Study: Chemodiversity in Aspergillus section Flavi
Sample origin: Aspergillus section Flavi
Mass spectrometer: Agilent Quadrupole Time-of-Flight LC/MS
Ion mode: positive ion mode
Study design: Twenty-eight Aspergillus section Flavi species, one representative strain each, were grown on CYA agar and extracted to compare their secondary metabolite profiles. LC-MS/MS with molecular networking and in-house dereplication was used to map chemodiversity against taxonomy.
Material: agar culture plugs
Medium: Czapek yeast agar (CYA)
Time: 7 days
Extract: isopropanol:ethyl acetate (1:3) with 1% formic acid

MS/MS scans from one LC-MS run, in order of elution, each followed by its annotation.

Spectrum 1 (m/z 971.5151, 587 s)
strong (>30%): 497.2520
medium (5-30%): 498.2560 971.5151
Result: No confident match or formula.

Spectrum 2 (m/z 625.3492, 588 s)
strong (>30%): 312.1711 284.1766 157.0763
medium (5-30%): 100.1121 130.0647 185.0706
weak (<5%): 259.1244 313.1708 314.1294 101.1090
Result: The ion is C36H45N6O4+. Likely class: Indoles and derivatives.
Fragment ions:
  m/z 312.1711 C18H22N3O2+
  m/z 185.0706 C11H9N2O+
  m/z 157.0763 C10H9N2+
  m/z 130.0647 C9H8N+
  m/z 100.1121 C6H14N+

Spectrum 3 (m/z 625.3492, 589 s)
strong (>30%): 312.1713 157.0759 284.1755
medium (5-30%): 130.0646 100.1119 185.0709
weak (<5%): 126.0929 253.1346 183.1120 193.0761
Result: The ion is C36H45N6O4+.
Fragment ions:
  m/z 284.1755 C17H22N3O+
  m/z 185.0709 C11H9N2O+
  m/z 157.0759 C10H9N2+
  m/z 130.0646 C9H8N+
  m/z 100.1119 C6H14N+

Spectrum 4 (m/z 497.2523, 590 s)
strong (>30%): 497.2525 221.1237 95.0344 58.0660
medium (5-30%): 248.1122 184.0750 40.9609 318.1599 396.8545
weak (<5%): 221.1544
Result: No confident match or formula.

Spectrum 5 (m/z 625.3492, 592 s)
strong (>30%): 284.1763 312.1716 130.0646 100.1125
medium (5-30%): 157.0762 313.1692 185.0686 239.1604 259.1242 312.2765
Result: The ion is C36H45N6O4+. Likely class: Indoles and derivatives.
Fragment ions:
  m/z 313.1692 C22H21N2+
  m/z 239.1604 C10H19N6O+
  m/z 157.0762 C10H9N2+
  m/z 130.0646 C9H8N+
  m/z 100.1125 C6H14N+

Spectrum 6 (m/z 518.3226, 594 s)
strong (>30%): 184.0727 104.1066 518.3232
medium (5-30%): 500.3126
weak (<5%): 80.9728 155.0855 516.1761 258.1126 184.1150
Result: Level 3: LPC 18:3 | C26H48NO7P | [M+H]+.
Fragment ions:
  m/z 518.3232 C26H49NO7P+ (precursor)
  m/z 500.3126 C26H47NO6P+ (loss of H2O)
  m/z 184.0727 C5H15NO4P+
  m/z 104.1066 C5H14NO+
  m/z 80.9728 H2O3P+

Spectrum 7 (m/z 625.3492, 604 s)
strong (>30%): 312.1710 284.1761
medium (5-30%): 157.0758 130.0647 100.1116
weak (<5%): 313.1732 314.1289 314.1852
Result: The ion is C36H45N6O4+. Likely class: Indoles and derivatives.
Fragment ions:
  m/z 312.1710 C18H22N3O2+
  m/z 284.1761 C17H22N3O+
  m/z 157.0758 C10H9N2+
  m/z 130.0647 C9H8N+
  m/z 100.1116 C6H14N+

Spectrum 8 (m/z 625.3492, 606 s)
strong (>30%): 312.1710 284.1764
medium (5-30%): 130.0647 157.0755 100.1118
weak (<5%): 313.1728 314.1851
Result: The ion is C36H45N6O4+.
Fragment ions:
  m/z 312.1710 C18H22N3O2+
  m/z 157.0755 C10H9N2+
  m/z 130.0647 C9H8N+
  m/z 100.1118 C6H14N+

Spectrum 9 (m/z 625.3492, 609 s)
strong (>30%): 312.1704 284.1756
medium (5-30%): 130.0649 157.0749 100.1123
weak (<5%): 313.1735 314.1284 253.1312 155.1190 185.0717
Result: The ion is C36H45N6O4+.
Fragment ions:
  m/z 314.1284 C20H16N3O+
  m/z 312.1704 C18H22N3O2+
  m/z 284.1756 C17H22N3O+
  m/z 157.0749 C10H9N2+
  m/z 130.0649 C9H8N+
  m/z 100.1123 C6H14N+

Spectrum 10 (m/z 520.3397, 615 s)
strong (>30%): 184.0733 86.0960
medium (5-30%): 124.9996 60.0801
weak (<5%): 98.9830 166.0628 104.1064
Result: Level 3: LPC 18:2 | C26H50NO7P | [M+H]+.
Fragment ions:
  m/z 184.0733 C5H15NO4P+
  m/z 124.9996 C2H6O4P+
  m/z 86.0960 C5H12N+
  m/z 60.0801 C3H10N+

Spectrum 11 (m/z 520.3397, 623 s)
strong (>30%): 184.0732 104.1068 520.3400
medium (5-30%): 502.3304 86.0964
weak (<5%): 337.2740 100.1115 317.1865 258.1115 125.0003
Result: LPC 18:2, C26H50NO7P, [M+H]+; lysophosphatidylcholine by its class-specific fragments.
Fragment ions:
  m/z 520.3400 C26H51NO7P+ (precursor)
  m/z 502.3304 C26H49NO6P+ (loss of H2O)
  m/z 184.0732 C5H15NO4P+
  m/z 104.1068 C5H14NO+
  m/z 86.0964 C5H12N+

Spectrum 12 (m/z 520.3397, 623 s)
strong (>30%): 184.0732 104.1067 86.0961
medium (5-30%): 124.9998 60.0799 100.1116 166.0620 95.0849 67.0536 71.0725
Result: Fragments are those of a lysophosphatidylcholine. Mass fits LPC 18:2, C26H50NO7P, as [M+H]+.
Fragment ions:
  m/z 184.0732 C5H15NO4P+
  m/z 166.0620 C5H13NO3P+
  m/z 124.9998 C2H6O4P+
  m/z 104.1067 C5H14NO+
  m/z 100.1116 C6H14N+
  m/z 95.0849 C7H11+
  m/z 86.0961 C5H12N+
  m/z 67.0536 C5H7+
  m/z 60.0799 C3H10N+

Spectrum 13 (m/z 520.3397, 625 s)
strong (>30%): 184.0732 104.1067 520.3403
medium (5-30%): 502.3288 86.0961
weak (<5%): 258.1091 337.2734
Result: LPC 18:2, C26H50NO7P, [M+H]+; lysophosphatidylcholine by its class-specific fragments. The chain is known only by its carbons and double bonds.
Fragment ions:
  m/z 520.3403 C26H51NO7P+ (precursor)
  m/z 502.3288 C26H49NO6P+ (loss of H2O)
  m/z 184.0732 C5H15NO4P+
  m/z 104.1067 C5H14NO+
  m/z 86.0961 C5H12N+

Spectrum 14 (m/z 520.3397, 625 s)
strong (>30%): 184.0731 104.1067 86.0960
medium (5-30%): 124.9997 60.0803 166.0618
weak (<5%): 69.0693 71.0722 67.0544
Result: Level 3: LPC 18:2 | C26H50NO7P | [M+H]+.
Fragment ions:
  m/z 184.0731 C5H15NO4P+
  m/z 166.0618 C5H13NO3P+
  m/z 124.9997 C2H6O4P+
  m/z 104.1067 C5H14NO+
  m/z 86.0960 C5H12N+
  m/z 60.0803 C3H10N+

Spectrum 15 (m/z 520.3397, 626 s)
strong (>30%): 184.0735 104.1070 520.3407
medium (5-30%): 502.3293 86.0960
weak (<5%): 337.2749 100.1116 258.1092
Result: Fragments are those of a lysophosphatidylcholine. Mass fits LPC 18:2, C26H50NO7P, as [M+H]+.
Fragment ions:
  m/z 520.3407 C26H51NO7P+ (precursor)
  m/z 502.3293 C26H49NO6P+ (loss of H2O)
  m/z 184.0735 C5H15NO4P+
  m/z 104.1070 C5H14NO+
  m/z 86.0960 C5H12N+

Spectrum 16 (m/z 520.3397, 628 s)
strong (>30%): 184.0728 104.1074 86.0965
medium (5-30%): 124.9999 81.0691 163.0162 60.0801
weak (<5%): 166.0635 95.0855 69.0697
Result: [M+H]+ of LPC 18:2, C26H50NO7P (rule-based lipid annotation). Double-bond position and branching are not determined.
Fragment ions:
  m/z 184.0728 C5H15NO4P+
  m/z 124.9999 C2H6O4P+
  m/z 104.1074 C5H14NO+
  m/z 86.0965 C5H12N+
  m/z 81.0691 C6H9+
  m/z 60.0801 C3H10N+

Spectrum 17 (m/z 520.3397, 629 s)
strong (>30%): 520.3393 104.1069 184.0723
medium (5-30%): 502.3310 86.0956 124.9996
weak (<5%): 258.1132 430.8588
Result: Level 3: LPC 18:2 | C26H50NO7P | [M+H]+.
Fragment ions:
  m/z 520.3393 C26H51NO7P+ (precursor)
  m/z 258.1132 C15H16NO3+
  m/z 184.0723 C5H15NO4P+
  m/z 124.9996 C2H6O4P+
  m/z 104.1069 C5H14NO+
  m/z 86.0956 C5H12N+

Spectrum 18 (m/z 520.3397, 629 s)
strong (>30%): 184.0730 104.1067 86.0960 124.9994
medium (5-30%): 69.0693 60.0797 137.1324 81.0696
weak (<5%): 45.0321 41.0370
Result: lysophosphatidylcholine; LPC 18:2; C26H50NO7P; [M+H]+.
Fragment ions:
  m/z 184.0730 C5H15NO4P+
  m/z 137.1324 C10H17+
  m/z 124.9994 C2H6O4P+
  m/z 104.1067 C5H14NO+
  m/z 86.0960 C5H12N+
  m/z 81.0696 C6H9+
  m/z 69.0693 C5H9+
  m/z 60.0797 C3H10N+

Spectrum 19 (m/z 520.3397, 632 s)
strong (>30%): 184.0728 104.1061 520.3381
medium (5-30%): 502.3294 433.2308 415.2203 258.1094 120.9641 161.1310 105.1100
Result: lysophosphatidylcholine; LPC 18:2; C26H50NO7P; [M+H]+.
Fragment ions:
  m/z 520.3381 C26H51NO7P+ (precursor)
  m/z 502.3294 C26H49NO6P+ (loss of H2O)
  m/z 258.1094 C8H21NO6P+
  m/z 184.0728 C5H15NO4P+
  m/z 104.1061 C5H14NO+

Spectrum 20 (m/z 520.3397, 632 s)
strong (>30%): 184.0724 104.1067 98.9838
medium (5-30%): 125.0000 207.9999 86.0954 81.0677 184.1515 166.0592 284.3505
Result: Level 3: LPC 18:2 | C26H50NO7P | [M+H]+.
Fragment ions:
  m/z 207.9999 C5H7NO6P+
  m/z 184.0724 C5H15NO4P+
  m/z 125.0000 C2H6O4P+
  m/z 104.1067 C5H14NO+
  m/z 98.9838 H4O4P+
  m/z 86.0954 C5H12N+

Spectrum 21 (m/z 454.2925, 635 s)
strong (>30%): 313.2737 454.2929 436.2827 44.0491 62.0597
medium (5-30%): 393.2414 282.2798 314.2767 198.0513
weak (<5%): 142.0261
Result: [M+H]+ of LPE 16:0, C21H44NO7P (rule-based lipid annotation).
Fragment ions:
  m/z 454.2929 C21H45NO7P+ (precursor)
  m/z 436.2827 C21H43NO6P+ (loss of H2O)
  m/z 393.2414 C19H38O6P+ (loss of C2H7NO)
  m/z 313.2737 C19H37O3+
  m/z 282.2798 C18H36NO+
  m/z 198.0513 C5H13NO5P+
  m/z 62.0597 C2H8NO+
  m/z 44.0491 C2H6N+

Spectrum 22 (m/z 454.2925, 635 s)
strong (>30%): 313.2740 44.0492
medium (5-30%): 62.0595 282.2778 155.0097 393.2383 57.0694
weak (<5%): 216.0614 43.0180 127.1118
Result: Fragments are those of a lysophosphatidylethanolamine. Mass fits LPE 16:0, C21H44NO7P, as [M+H]+.
Fragment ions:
  m/z 393.2383 C19H38O6P+ (loss of C2H7NO)
  m/z 313.2740 C19H37O3+
  m/z 282.2778 C18H36NO+
  m/z 155.0097 C3H8O5P+
  m/z 62.0595 C2H8NO+
  m/z 57.0694 C4H9+
  m/z 44.0492 C2H6N+

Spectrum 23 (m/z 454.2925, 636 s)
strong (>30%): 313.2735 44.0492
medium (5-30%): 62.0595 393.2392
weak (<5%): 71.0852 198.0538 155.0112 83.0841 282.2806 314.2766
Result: [M+H]+ of LPE 16:0, C21H44NO7P (rule-based lipid annotation).
Fragment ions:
  m/z 393.2392 C19H38O6P+ (loss of C2H7NO)
  m/z 313.2735 C19H37O3+
  m/z 71.0852 C5H11+
  m/z 62.0595 C2H8NO+
  m/z 44.0492 C2H6N+

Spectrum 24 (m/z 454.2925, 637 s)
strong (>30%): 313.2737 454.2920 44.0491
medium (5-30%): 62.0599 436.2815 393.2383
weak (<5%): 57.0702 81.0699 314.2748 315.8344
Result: Level 3: LPE 16:0 | C21H44NO7P | [M+H]+.
Fragment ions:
  m/z 454.2920 C21H45NO7P+ (precursor)
  m/z 436.2815 C21H43NO6P+ (loss of H2O)
  m/z 393.2383 C19H38O6P+ (loss of C2H7NO)
  m/z 313.2737 C19H37O3+
  m/z 62.0599 C2H8NO+
  m/z 57.0702 C4H9+
  m/z 44.0491 C2H6N+

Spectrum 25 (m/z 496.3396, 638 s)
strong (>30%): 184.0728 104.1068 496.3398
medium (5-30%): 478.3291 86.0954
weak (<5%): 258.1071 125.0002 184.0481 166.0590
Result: lysophosphatidylcholine; LPC 16:0; C24H50NO7P; [M+H]+. Branching and the place of the chain on the backbone are not determined.
Fragment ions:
  m/z 496.3398 C24H51NO7P+ (precursor)
  m/z 478.3291 C24H49NO6P+ (loss of H2O)
  m/z 184.0728 C5H15NO4P+
  m/z 104.1068 C5H14NO+
  m/z 86.0954 C5H12N+

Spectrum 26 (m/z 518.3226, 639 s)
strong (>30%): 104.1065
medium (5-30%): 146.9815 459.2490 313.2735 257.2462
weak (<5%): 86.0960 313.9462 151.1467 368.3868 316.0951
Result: [M+Na]+ of LPC 16:0, C24H50NO7P; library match, given at the level the spectrum supports. Branching and the place of the chain on the backbone are not determined.
Fragment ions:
  m/z 459.2490 C21H41NaO7P+ (loss of C3H9N)
  m/z 313.2735 C19H37O3+
  m/z 146.9815 C2H5NaO4P+
  m/z 104.1065 C5H14NO+
  m/z 86.0960 C5H12N+

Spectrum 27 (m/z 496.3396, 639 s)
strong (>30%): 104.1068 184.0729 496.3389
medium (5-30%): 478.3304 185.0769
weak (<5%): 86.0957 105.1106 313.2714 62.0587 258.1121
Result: lysophosphatidylcholine; LPC 16:0; C24H50NO7P; [M+H]+.
Fragment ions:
  m/z 496.3389 C24H51NO7P+ (precursor)
  m/z 478.3304 C24H49NO6P+ (loss of H2O)
  m/z 184.0729 C5H15NO4P+
  m/z 104.1068 C5H14NO+

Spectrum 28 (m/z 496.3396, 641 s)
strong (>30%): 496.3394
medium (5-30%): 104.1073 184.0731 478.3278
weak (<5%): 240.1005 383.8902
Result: lysophosphatidylcholine; LPC 16:0; C24H50NO7P; [M+H]+.
Fragment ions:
  m/z 496.3394 C24H51NO7P+ (precursor)
  m/z 478.3278 C24H49NO6P+ (loss of H2O)
  m/z 184.0731 C5H15NO4P+
  m/z 104.1073 C5H14NO+

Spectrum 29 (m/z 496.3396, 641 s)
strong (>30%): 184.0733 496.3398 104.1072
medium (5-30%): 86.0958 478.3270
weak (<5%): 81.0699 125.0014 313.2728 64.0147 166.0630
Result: Fragments are those of a lysophosphatidylcholine. Mass fits LPC 16:0, C24H50NO7P, as [M+H]+.
Fragment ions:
  m/z 496.3398 C24H51NO7P+ (precursor)
  m/z 478.3270 C24H49NO6P+ (loss of H2O)
  m/z 184.0733 C5H15NO4P+
  m/z 104.1072 C5H14NO+
  m/z 86.0958 C5H12N+
  m/z 81.0699 C6H9+

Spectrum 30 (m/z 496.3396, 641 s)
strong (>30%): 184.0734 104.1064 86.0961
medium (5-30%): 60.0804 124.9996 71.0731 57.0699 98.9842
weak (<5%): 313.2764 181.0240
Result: lysophosphatidylcholine; LPC 16:0; C24H50NO7P; [M+H]+.
Fragment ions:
  m/z 184.0734 C5H15NO4P+
  m/z 124.9996 C2H6O4P+
  m/z 104.1064 C5H14NO+
  m/z 98.9842 H4O4P+
  m/z 86.0961 C5H12N+
  m/z 60.0804 C3H10N+
  m/z 57.0699 C4H9+

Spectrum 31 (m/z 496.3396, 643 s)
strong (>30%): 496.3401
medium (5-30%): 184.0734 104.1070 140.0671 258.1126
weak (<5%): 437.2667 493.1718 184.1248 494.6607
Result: The ion is C24H51NO7P+. Likely class: Glycerophospholipids.
Fragment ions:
  m/z 496.3401 C24H51NO7P+ (precursor)
  m/z 437.2667 C21H42O7P+ (loss of C3H9N)
  m/z 184.0734 C5H15NO4P+
  m/z 104.1070 C5H14NO+

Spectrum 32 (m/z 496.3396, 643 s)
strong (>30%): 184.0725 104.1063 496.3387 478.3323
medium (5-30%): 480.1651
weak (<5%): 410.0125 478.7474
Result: lysophosphatidylcholine; LPC 16:0; C24H50NO7P; [M+H]+.
Fragment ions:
  m/z 496.3387 C24H51NO7P+ (precursor)
  m/z 184.0725 C5H15NO4P+
  m/z 104.1063 C5H14NO+

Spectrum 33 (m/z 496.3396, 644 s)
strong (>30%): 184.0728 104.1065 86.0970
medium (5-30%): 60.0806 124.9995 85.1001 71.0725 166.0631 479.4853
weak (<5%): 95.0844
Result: [M+H]+ of LPC 16:0, C24H50NO7P (rule-based lipid annotation).
Fragment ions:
  m/z 184.0728 C5H15NO4P+
  m/z 166.0631 C5H13NO3P+
  m/z 124.9995 C2H6O4P+
  m/z 104.1065 C5H14NO+
  m/z 86.0970 C5H12N+
  m/z 85.1001 C6H13+
  m/z 60.0806 C3H10N+

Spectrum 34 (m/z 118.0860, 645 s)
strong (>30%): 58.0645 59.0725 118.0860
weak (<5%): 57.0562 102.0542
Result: The ion is C5H12NO2+.
Fragment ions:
  m/z 118.0860 C5H12NO2+ (precursor)
  m/z 58.0645 C3H8N+ (loss of C2H4O2)

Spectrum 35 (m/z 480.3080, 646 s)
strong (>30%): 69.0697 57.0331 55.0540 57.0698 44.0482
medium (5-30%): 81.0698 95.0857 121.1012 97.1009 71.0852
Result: The ion is C23H47NO7P+.
Fragment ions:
  m/z 121.1012 C9H13+
  m/z 97.1009 C7H13+
  m/z 95.0857 C7H11+
  m/z 81.0698 C6H9+
  m/z 71.0852 C5H11+
  m/z 69.0697 C5H9+
  m/z 57.0698 C4H9+
  m/z 57.0331 C3H5O+
  m/z 55.0540 C4H7+

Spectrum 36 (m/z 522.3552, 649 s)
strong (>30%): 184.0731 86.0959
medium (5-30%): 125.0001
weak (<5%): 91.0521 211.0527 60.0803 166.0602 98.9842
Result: The ion is C26H53NO7P+. Likely class: Glycerophospholipids.
Fragment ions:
  m/z 184.0731 C5H15NO4P+
  m/z 125.0001 C2H6O4P+
  m/z 86.0959 C5H12N+

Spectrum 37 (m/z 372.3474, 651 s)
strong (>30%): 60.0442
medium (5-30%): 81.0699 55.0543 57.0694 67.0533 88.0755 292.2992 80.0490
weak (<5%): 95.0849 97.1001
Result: C22H46NO3+; most likely C22H45NO3 as [M+H]+. No structure assigned.
Fragment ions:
  m/z 292.2992 C20H38N+ (loss of C2H8O3)
  m/z 95.0849 C7H11+
  m/z 88.0755 C4H10NO+
  m/z 81.0699 C6H9+
  m/z 80.0490 C5H6N+
  m/z 67.0533 C5H7+
  m/z 60.0442 C2H6NO+
  m/z 57.0694 C4H9+
  m/z 55.0543 C4H7+

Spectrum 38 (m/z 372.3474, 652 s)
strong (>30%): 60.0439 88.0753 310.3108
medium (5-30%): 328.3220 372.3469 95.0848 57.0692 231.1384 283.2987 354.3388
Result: Best ion formula, uncertain: C22H46NO3+.
Fragment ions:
  m/z 372.3469 C22H46NO3+ (precursor)
  m/z 328.3220 C20H42NO2+ (loss of C2H4O)
  m/z 310.3108 C20H40NO+ (loss of C2H6O2)
  m/z 283.2987 C19H39O+ (loss of C3H7NO2)
  m/z 95.0848 C7H11+
  m/z 88.0753 C4H10NO+
  m/z 60.0439 C2H6NO+
  m/z 57.0692 C4H9+
